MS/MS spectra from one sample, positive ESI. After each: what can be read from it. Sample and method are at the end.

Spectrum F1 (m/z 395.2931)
395.2933 999 precursor
251.1789 646 C19H23+ (C8H16O2 lost)
253.1946 590 C19H25+ (C8H14O2 lost)
81.0697 343 C6H9+
69.0698 318 C5H9+
377.2828 287 C27H37O+ (H2O lost)
213.1633 277 C16H21+ (C11H18O2 lost)
85.0646 261 C5H9O+
157.1008 248 C12H13+
159.1165 215 C12H15+
99.0802 186 C6H11O+
147.1165 170 C11H15+
145.1009 166 C11H13+
281.2254 150 C21H29+ (C6H10O2 lost)
109.1010 140 C8H13+
125.0958 140 C8H13O+
269.1895 129 C19H25O+ (C8H14O lost)
133.1009 122 C10H13+
197.1321 113 C15H17+ (C12H22O2 lost)
121.1010 111
107.0854 104 C8H11+
95.0853 104 C7H11+
Result: The ion is C27H39O2+. Confidence 1.00. Retention time: 5.3 min.

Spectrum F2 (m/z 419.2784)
135.1166 999 C10H15+
189.1635 996 C14H21+
401.2682 637 C25H37O4+ (H2O lost)
133.1010 633 C10H13+
383.2574 566 C25H35O3+ (2 H2O lost)
81.0698 548 C6H9+
121.1010 545
95.0854 491 C7H11+
107.0854 467 C8H11+
119.0854 412 C9H11+
93.0698 405 C7H9+
161.1322 380 C12H17+
139.1115 321
147.1166 308 C11H15+
109.1010 302 C8H13+
105.0697 285 C8H9+
365.2464 252
57.0337 252
159.1166 230 C12H15+
151.0751 215 C9H11O2+
113.0959 202
187.1479 194 C14H19+
Result: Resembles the [M+H-H2O]+ spectrum of terpestacin (CC1=CCC2(C)C(=O)C(O)=C(C(C)CO)C2CC=C(C)C(O)CCC(C)=CCC1, m/z 385.2737); the precursor differs by +H2O2. Ion formula C25H39O5+. Treat the relationship as a lead only. Retention time: 5.2 min.

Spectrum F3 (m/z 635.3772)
253.1946 999 C19H25+
187.0598 288 C8H11O5+
127.0387 270 C6H7O3+
157.1009 246 C12H13+
617.3665 217 C35H53O9+ (H2O lost)
109.0282 210 C6H5O2+
475.2678 176 C27H39O7+ (C8H16O3 lost)
271.2052 166 C19H27O+
85.0283 129 C4H5O2+
147.1165 129 C11H15+
205.0703 121 C8H13O6+
159.1165 104 C12H15+
69.0335 103 C4H5O+
254.1983 97
81.0334 95 C5H5O+
85.0646 94 C5H9O+
121.1009 88
109.1010 82 C8H13+
113.0595 78 C6H9O2+
97.0282 74 C5H5O2+
107.0854 70 C8H11+
133.1009 70 C10H13+
Result: Likely formula C35H54O10 ([M+H]+, ion C35H55O10+). Class: Steroids and steroid derivatives. Confidence 0.98. Retention time: 5.2 min.

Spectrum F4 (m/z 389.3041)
371.2936 999 C25H39O2+ (H2O lost)
95.0854 961 C7H11+
353.2831 878 C25H37O+ (2 H2O lost)
81.0698 848 C6H9+
109.1010 771 C8H13+
123.1166 697 C9H15+
107.0854 599 C8H11+
135.1166 599 C10H15+
389.3045 505 precursor
121.1010 494
133.1010 408 C10H13+
147.1165 384 C11H15+
149.1322 383 C11H17+
119.0854 379 C9H11+
93.0698 369 C7H9+
159.1165 367 C12H15+
145.1010 333 C11H13+
161.0957 333 C11H13O+
161.1322 298 C12H17+
173.1322 281 C13H17+
163.1477 267 C12H19+
323.2722 253 C24H35+ (CH6O3 lost)
Result: The ion is C25H41O3+. Confidence 1.00. Retention time: 5.3 min.

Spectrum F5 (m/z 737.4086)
253.1946 999 C19H25+
413.3038 308 C27H41O3+
127.0387 284 C6H7O3+
395.2933 266 C27H39O2+
280.2628 244
271.2051 240 C19H27O+
85.0282 183 C4H5O2+
145.0492 159 C6H9O4+
103.0388 156 C4H7O3+
147.1165 144 C11H15+
283.2416 123 C21H31+
254.1981 108
121.1010 102
159.1165 99 C12H15+
431.3142 81 C27H43O4+
157.1008 80 C12H13+
163.0598 73 C6H11O5+
161.1320 69 C12H17+
85.0646 67 C5H9O+
97.0282 66 C5H5O2+
113.0594 63 C6H9O2+
145.1007 62 C11H13+
Result: The ion is C39H61O13+. Class: Steroids and steroid derivatives. Confidence 0.98. Retention time: 5.2 min.

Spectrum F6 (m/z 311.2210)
293.2111 999 C18H29O3+ (H2O lost)
275.2000 879 C18H27O2+ (2 H2O lost)
205.1220 790
99.0802 450 C6H11O+
107.0853 358 C8H11+
95.0854 337 C7H11+
81.0698 332 C6H9+
93.0698 286 C7H9+
71.0854 250 C5H11+
135.1167 243 C10H15+ (C8H16O4 lost)
67.0542 235 C5H7+
133.1010 235 C10H13+ (C8H18O4 lost)
125.0960 234 C8H13O+ (C10H18O3 lost)
149.0958 234 C10H13O+ (C8H18O3 lost)
292.2555 233
177.1271 228 C12H17O+ (C6H14O3 lost)
83.0854 227 C6H11+
159.1166 217 C12H15+ (C6H16O4 lost)
206.1255 198
121.1008 196
257.1896 193 C18H25O+ (3 H2O lost)
69.0699 192 C5H9+
Result: The ion is C18H31O4+. Class: Fatty Acyls. Confidence 1.00. Retention time: 5.2 min.

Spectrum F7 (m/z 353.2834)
353.2832 999 precursor
95.0854 311 C7H11+
81.0698 292 C6H9+
295.2415 263 C22H31+ (C3H6O lost)
109.1010 218 C8H13+
107.0854 171 C8H11+
121.1010 164
135.1167 157 C10H15+
67.0543 145 C5H7+
93.0698 139 C7H9+
159.1165 138 C12H15+ (C13H22O lost)
261.2208 127 C18H29O+ (C7H8 lost)
335.2738 124 C25H35+ (H2O lost)
123.1166 121 C9H15+
173.1321 116 C13H17+ (C12H20O lost)
119.0854 110 C9H11+
199.1479 108 C15H19+ (C10H18O lost)
145.1009 107 C11H13+
133.1009 105 C10H13+
149.1322 103 C11H17+
147.1166 92 C11H15+
187.1478 92 C14H19+ (C11H18O lost)
Result: The ion is C25H37O+. This ion alone may not settle the call. Confidence 0.96. Co-elutes with F4, which gives this ion as a fragment: possibly formed in the source. Retention time: 5.3 min.

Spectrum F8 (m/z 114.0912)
114.0911 999 precursor
69.0335 104 C4H5O+ (C2H7N lost)
69.0698 57 C5H9+ (CH3NO lost)
79.0541 46 C6H7+ (H2O + NH3 lost)
96.0806 43 C6H10N+ (H2O lost)
97.0646 21 C6H9O+ (NH3 lost)
72.0807 19 C4H10N+ (C2H2O lost)
70.0367 13
68.0494 13 C4H6N+ (C2H6O lost)
70.0650 13 C4H8N+ (C2H4O lost)
67.0542 9 C5H7+ (CH5NO lost)
71.0491 6 C4H7O+ (C2H5N lost)
86.0964 6 C5H12N+ (CO lost)
55.0545 6 C4H7+ (C2H5NO lost)
86.0598 6 C4H8NO+ (C2H4 lost)
53.0024 5 C3HO+ (C3H11N lost)
Result: The ion is C6H12NO+. Confidence 1.00. Retention time: 5.2 min.

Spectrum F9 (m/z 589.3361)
385.2727 999 C25H37O3+
367.2622 391 C25H35O2+
349.2516 141 C25H33O+
386.2760 131
135.1166 100 C10H15+
127.0387 96 C6H7O3+
231.1375 92 C15H19O2+
109.0282 89 C6H5O2+
187.0598 87 C8H11O5+
147.1165 84 C11H15+
95.0854 83 C7H11+
107.0853 78 C8H11+
201.1635 77 C15H21+
215.1790 73 C16H23+
589.3381 72 precursor
121.1010 62
109.1010 61 C8H13+
133.1009 61 C10H13+
119.0853 59 C9H11+
81.0334 59 C5H5O+
85.0282 59 C4H5O2+
337.2517 56 C24H33O+
Result: Likely formula C33H48O9 ([M+H]+, ion C33H49O9+). Confidence 0.91. Retention time: 5.3 min.

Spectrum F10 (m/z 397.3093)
253.1946 999 C19H25+ (C8H16O2 lost)
397.3090 501 precursor
147.1165 257 C11H15+
69.0699 165 C5H9+
109.1010 163 C8H13+
157.1009 158 C12H13+
254.1979 140
81.0697 128 C6H9+
145.1009 116 C11H13+
379.2980 114 C27H39O+ (H2O lost)
159.1165 107 C12H15+
121.1010 97
283.2413 92 C21H31+ (C6H10O2 lost)
161.1321 90 C12H17+
95.0854 86 C7H11+
133.1010 86 C10H13+
149.1322 76 C11H17+
171.1164 70 C13H15+
135.1165 64 C10H15+
107.0853 58 C8H11+
99.0803 58 C6H11O+
215.1789 52 C16H23+ (C11H18O2 lost)
Result: The ion is C27H41O2+. Confidence 1.00. Retention time: 5.2 min.

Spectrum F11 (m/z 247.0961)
247.0962 999 precursor
135.0439 139 C8H7O2+ (C6H8O2 lost)
159.0802 124 C11H11O+ (C3H4O3 lost)
187.0750 107 C12H11O2+ (C2H4O2 lost)
219.1011 73 C13H15O3+ (CO lost)
146.1171 51
191.1059 46 C12H15O2+ (C2O2 lost)
131.0854 44 C10H11+ (C4H4O4 lost)
100.1118 41
203.1068 41 C13H15O2+ (CO2 lost)
139.0388 29 C7H7O3+ (C7H8O lost)
151.0752 27 C9H11O2+ (C5H4O2 lost)
124.0867 27
204.0779 25 C12H12O3+•
187.1476 24
173.0965 23 C12H13O+ (C2H2O3 lost)
201.0906 21 C13H13O2+ (CH2O2 lost)
229.1224 20
177.0908 20 C11H13O2+ (C3H2O2 lost)
119.0854 18 C9H11+ (C5H4O4 lost)
81.0698 17 C6H9+ (C8H6O4 lost)
95.0854 17 C7H11+ (C7H4O4 lost)
Result: The ion is C14H15O4+. Confidence 1.00. Retention time: 5.2 min.

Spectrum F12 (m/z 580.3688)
194.1173 999 C11H16NO2+
580.3691 779 precursor
439.2905 711 C22H39N4O5+ (C7H11NO2 lost)
114.0548 690 C5H8NO2+
467.2851 677 C23H39N4O6+ (C6H11NO lost)
157.0969 388 C7H13N2O2+
58.0653 222 C3H8N+
199.1438 208 C10H19N2O2+
354.2381 190 C18H32N3O4+
212.1277 169 C11H18NO3+
552.3753 159
86.0963 151 C5H12N+
100.1119 145
271.1649 140 C13H23N2O4+
86.0599 139 C4H8NO+
340.2226 121 C17H30N3O4+
425.2756 109
468.2884 105
175.1075 103 C7H15N2O3+
440.2936 97
453.3062 77 C23H41N4O5+ (C6H9NO2 lost)
382.2334 74 C19H32N3O5+ (C10H18N2O2 lost)
Result: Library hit: destruxin B2; C29H49N5O7; [M+H]+; CC(C)CC1OC(=O)CCNC(=O)C(C)N(C)C(=O)C(C(C)C)N(C)C(=O)C(C(C)C)NC(=O)C2CCCN2C1=O. (Organic acids and derivatives / Peptidomimetics). Retention time: 5.3 min.

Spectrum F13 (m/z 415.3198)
271.2052 999 C19H27O+ (C8H16O2 lost)
253.1946 569 C19H25+ (C8H18O3 lost)
415.3198 401 precursor
157.1009 179 C12H13+
272.2085 149
254.1981 128
121.1010 124
159.1165 118 C12H15+
69.0698 110
147.1165 110 C11H15+
107.0854 86 C8H11+
109.1010 78 C8H13+
133.1010 72 C10H13+
58.0653 67
175.1114 64 C12H15O+
145.1010 61 C11H13+
171.1164 59 C13H15+
119.0853 45 C9H11+
81.0697 44 C6H9+
95.0854 42 C7H11+
125.0959 41
97.0646 41
Result: [M+H]+, C27H42O3, CC1CCC2(OC1)OC1CC3C4CC=C5CC(O)CCC5(C)C4CCC3(C)C1C2C, diosgenin [level 2]. (Prenol lipids). Retention time: 5.2 min.

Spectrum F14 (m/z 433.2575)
159.1166 999 C12H15+
81.0698 849 C6H9+
397.2364 782 C25H33O4+ (2 H2O lost)
177.1271 759 C12H17O+
415.2473 661 C25H35O5+ (H2O lost)
357.2051 652 C22H29O4+ (C3H8O2 lost)
95.0853 484 C7H11+
149.0960 440 C10H13O+
107.0854 430 C8H11+
133.1010 422 C10H13+
271.2051 404 C19H27O+ (C6H10O5 lost)
379.2252 403 C25H31O3+ (3 H2O lost)
339.1950 394 C22H27O3+ (C3H10O3 lost)
149.1324 392 C11H17+
135.1166 373 C10H15+
272.2086 330
93.0697 318 C7H9+
109.1009 312 C8H13+
121.1010 311
161.1325 299 C12H17+
375.2158 299 C22H31O5+ (C3H6O lost)
145.1009 295 C11H13+
Result: Level 4: C25H37O6+. Retention time: 5.3 min.

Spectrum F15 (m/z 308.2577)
290.2472 999 C19H32NO+ (H2O lost)
308.2578 682 precursor
291.2505 117
276.2317 99 C18H30NO+ (CH4O lost)
126.0911 48 C7H12NO+ (C12H22O lost)
Result: Likely formula C19H33NO2 ([M+H]+, ion C19H34NO2+). Confidence 0.86. Retention time: 5.2 min.
Chance of each structure for C19H33NO2 [M+H]+: Pumiliotoxin A, CCC(O)C(C)=CCC(C)C=C1CN2CCCC2C(C)(O)C1: 0.12; CCC=C(C)C(O)CC(C)C=C1CN2CCCC2C(C)(O)C1: 0.04; not listed: 0.84

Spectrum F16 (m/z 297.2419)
95.0854 999 C7H11+
278.2473 612
81.0698 391 C6H9+
113.0959 370 C7H13O+ (C11H20O2 lost)
109.1011 289 C8H13+ (C10H20O3 lost)
67.0543 268 C5H7+
123.1166 158 C9H15+ (C9H18O3 lost)
279.2303 147
279.2521 136
69.0699 111 C5H9+
70.0651 89
121.1011 87
83.0854 86 C6H11+
107.0854 80 C8H11+ (C10H22O3 lost)
93.0698 79 C7H9+
135.1166 75 C10H15+ (C8H18O3 lost)
97.1010 66 C7H13+
137.1322 64 C10H17+ (C8H16O3 lost)
149.1323 62 C11H17+ (C7H16O3 lost)
99.0803 60 C6H11O+ (C12H22O2 lost)
147.1165 56 C11H15+ (C7H18O3 lost)
133.1010 51 C10H13+ (C8H20O3 lost)
Result: The ion is C18H33O3+. Confidence 1.00. Retention time: 5.3 min.

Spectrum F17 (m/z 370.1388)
324.1334 999 C18H18N3O3+ (CH2O2 lost)
352.1282 534 C19H18N3O4+ (H2O lost)
370.1388 155 precursor
236.0813 143 C14H10N3O+ (C5H10O4 lost)
306.1228 125 C18H16N3O2+ (CH2O2 + H2O lost)
325.1365 122
213.0655 103 C12H9N2O2+ (C7H11NO3 lost)
229.1562 88
278.1281 86 C17H16N3O+ (C2H4O4 lost)
353.1314 73
185.0706 73 C11H9N2O+ (C8H11NO4 lost)
95.0853 72 C7H11+
353.2828 69
81.0697 66 C6H9+
109.1010 60 C8H13+
121.1009 46
135.1166 43 C10H15+
107.0854 42 C8H11+
Result: Likely formula C19H19N3O5 ([M+H]+, ion C19H20N3O5+). Confidence 0.98. Retention time: 5.2 min.

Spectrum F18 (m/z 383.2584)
383.2572 999 precursor
365.2465 432 C25H33O2+ (H2O lost)
95.0854 317 C7H11+
81.0698 315 C6H9+
107.0854 312 C8H11+
121.1011 311
119.0854 268 C9H11+
109.1011 265 C8H13+
147.1165 258 C11H15+
93.0698 258 C7H9+
159.1165 228 C12H15+
199.1480 223 C15H19+ (C10H16O3 lost)
145.1010 209 C11H13+
105.0697 208 C8H9+
135.1167 206 C10H15+
133.1010 205 C10H13+
161.1324 193 C12H17+
201.1634 183 C15H21+ (C10H14O3 lost)
213.1637 182 C16H21+ (C9H14O3 lost)
173.1325 150 C13H17+
149.1322 148 C11H17+
226.1216 145
Result: Best ion formula, uncertain: C25H35O3+. Confidence 0.81. Retention time: 5.1 min.

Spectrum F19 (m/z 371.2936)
371.2936 999 precursor
353.2831 530 C25H37O+ (H2O lost)
95.0854 368 C7H11+
81.0698 319 C6H9+
109.1011 281 C8H13+
325.1367 271
107.0854 219 C8H11+
121.1010 218
135.1166 208 C10H15+
323.2725 177 C24H35+ (CH4O2 lost)
159.1165 165 C12H15+
123.1166 164 C9H15+
119.0853 161 C9H11+
353.1311 158
133.1010 153 C10H13+
161.0957 152 C11H13O+
147.1166 149 C11H15+
149.1323 139 C11H17+
93.0698 137 C7H9+
161.1321 127 C12H17+
145.1008 122 C11H13+
173.1323 118 C13H17+ (C12H22O2 lost)
Result: The ion is C25H39O2+. Confidence 1.00. Retention time: 5.3 min.

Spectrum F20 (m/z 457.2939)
71.0491 999 C4H7O+
369.2051 859 C23H29O4+ (C5H12O lost)
231.1375 608 C15H19O2+
189.0907 492 C12H13O2+
111.0802 426 C7H11O+
73.0647 314 C4H9O+
121.1010 305
439.2888 302
309.1839 259 C21H25O2+ (C7H16O3 lost)
95.0854 253 C7H11+
129.0906 252 C7H13O2+
83.0854 241 C6H11+
457.2947 240 precursor
81.0698 238 C6H9+
329.2104 236 C21H29O3+ (C7H12O2 lost)
387.2147 234 C23H31O5+ (C5H10 lost)
107.0854 220 C8H11+
351.1940 217
173.0958 180 C12H13O+
93.0698 178 C7H9+
283.1692 172 C19H23O2+ (C9H18O3 lost)
281.1538 167 C19H21O2+ (C9H20O3 lost)
Result: The ion is C28H41O5+. Confidence 0.98. Retention time: 5.2 min.

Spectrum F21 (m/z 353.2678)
81.0697 999 C6H9+
95.0853 813 C7H11+
67.0542 721 C5H7+
261.2208 693 C18H29O+ (C3H8O3 lost)
109.1010 450 C8H13+
93.0697 363 C7H9+
121.1009 361
353.2681 360 precursor
135.1166 312 C10H15+
107.0853 300 C8H11+
149.1322 259 C11H17+
123.1166 259 C9H15+
243.2102 238 C18H27+ (C3H10O4 lost)
79.0541 186 C6H7+
173.1322 184 C13H17+ (C8H20O4 lost)
131.0853 167 C10H11+
163.1477 161 C12H19+ (C9H18O4 lost)
335.2572 156 C21H35O3+ (H2O lost)
159.1165 155 C12H15+ (C9H22O4 lost)
147.1165 151 C11H15+
55.0544 148 C4H7+
133.1009 145 C10H13+
Result: The ion is C21H37O4+. Class: Fatty Acyls. Confidence 1.00. Retention time: 5.2 min.

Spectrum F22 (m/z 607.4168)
157.0969 999 C7H13N2O2+
270.1808 653 C13H24N3O3+
183.1489 591 C10H19N2O+
114.0548 562 C5H8NO2+
100.1119 450 C6H14N+
242.1858 393 C12H24N3O2+
607.4167 364 precursor
480.3170 357 C24H42N5O5+ (C7H13NO lost)
338.2430 264 C18H32N3O3+
452.3222 219 C23H42N5O4+ (C8H13NO2 lost)
58.0653 205 C3H8N+
367.2326 191 C18H31N4O4+
103.0864 177 C4H11N2O+
70.0651 170 C4H8N+
86.0598 133 C4H8NO+
213.1595 118 C11H21N2O2+
211.1437 117 C11H19N2O2+
224.1641 84 C13H22NO2+
296.1962 82 C15H26N3O3+
481.3138 68
194.1173 68 C11H16NO2+
397.2800 57 C20H37N4O4+
Result: Likely formula C31H54N6O6 ([M+H]+, ion C31H55N6O6+). Confidence 0.99. Retention time: 5.3 min.

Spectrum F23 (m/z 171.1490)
171.1491 999 precursor
89.0708 631 C3H9N2O+ (C6H10 lost)
72.0443 348 C3H6NO+ (C6H13N lost)
83.0854 113 C6H11+ (C3H8N2O lost)
148.9767 107
130.0496 98
100.1119 96 C6H14N+ (C3H5NO lost)
111.0439 71
148.0182 71
57.0700 69 C4H9+ (C5H10N2O lost)
69.0698 69 C5H9+ (C4H10N2O lost)
109.1011 67 C8H13+ (CH6N2O lost)
84.0444 56 C4H6NO+ (C5H13N lost)
55.0544 46 C4H7+ (C5H12N2O lost)
125.0595 43
81.0698 42 C6H9+ (C3H10N2O lost)
130.9663 40
153.0905 40
143.0855 39
107.0854 39 C8H11+ (CH8N2O lost)
111.0802 38 C7H11O+ (C2H8N2 lost)
97.0647 38 C6H9O+ (C3H10N2 lost)
Result: Likely formula C9H18N2O ([M+H]+, ion C9H19N2O+). Confidence 0.93. Retention time: 5.1 min.

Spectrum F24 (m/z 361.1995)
123.0438 999 C7H7O2+
343.1896 778 C21H27O4+ (H2O lost)
325.1792 351 C21H25O3+ (2 H2O lost)
203.1427 348 C14H19O+ (C7H10O4 lost)
95.0490 324 C6H7O+
297.1841 286 C20H25O2+ (CH2O2 + H2O lost)
145.1009 220 C11H13+
141.0544 208 C7H9O3+
147.1166 206 C11H15+
361.1999 189 precursor
95.0854 180 C7H11+
201.0908 165 C13H13O2+ (C8H16O3 lost)
279.1737 163 C20H23O+ (CH6O4 lost)
175.1478 146 C13H19+ (C8H10O5 lost)
307.1685 143 C21H23O2+ (3 H2O lost)
121.1010 135
201.1270 131 C14H17O+ (C7H12O4 lost)
344.1930 122
221.1525 121 C14H21O2+ (C7H8O3 lost)
119.0854 121 C9H11+
215.1425 120 C15H19O+ (C6H10O4 lost)
175.1115 115 C12H15O+ (C9H14O4 lost)
Result: The ion is C21H29O5+. Class: Prenol lipids. Confidence 1.00. Retention time: 5.3 min.

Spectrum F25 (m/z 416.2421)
271.2051 999 C19H27O+ (C5H7NO4 lost)
253.1946 440 C19H25+ (C5H9NO5 lost)
120.0653 337 C4H10NO3+
269.1894 217 C19H25O+ (C5H9NO4 lost)
157.1008 215 C12H13+
272.2084 204
213.1632 188 C16H21+
74.0599 172 C3H8NO+
58.0653 167 C3H8N+
81.0697 166 C6H9+
102.0548 166 C4H8NO2+
159.1165 160 C12H15+
251.1790 150 C19H23+ (C5H11NO5 lost)
135.0438 147 C8H7O2+
416.2422 142 precursor
121.1009 135
254.1979 133
197.1322 129 C15H17+
147.1165 128 C11H15+
109.1010 121 C8H13+
69.0698 120 C5H9+
107.0853 116 C8H11+
Result: The ion is C24H34NO5+. Confidence 0.99. Retention time: 5.3 min.

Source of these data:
Organism or sample type: Alternaria
Instrument: Q Exactive
Sample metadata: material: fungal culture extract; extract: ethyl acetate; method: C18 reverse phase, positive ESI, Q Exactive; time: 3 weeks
Title: Chemical and Genetic Fungal Diversity
Tags: LCMS, ALTERNARIA
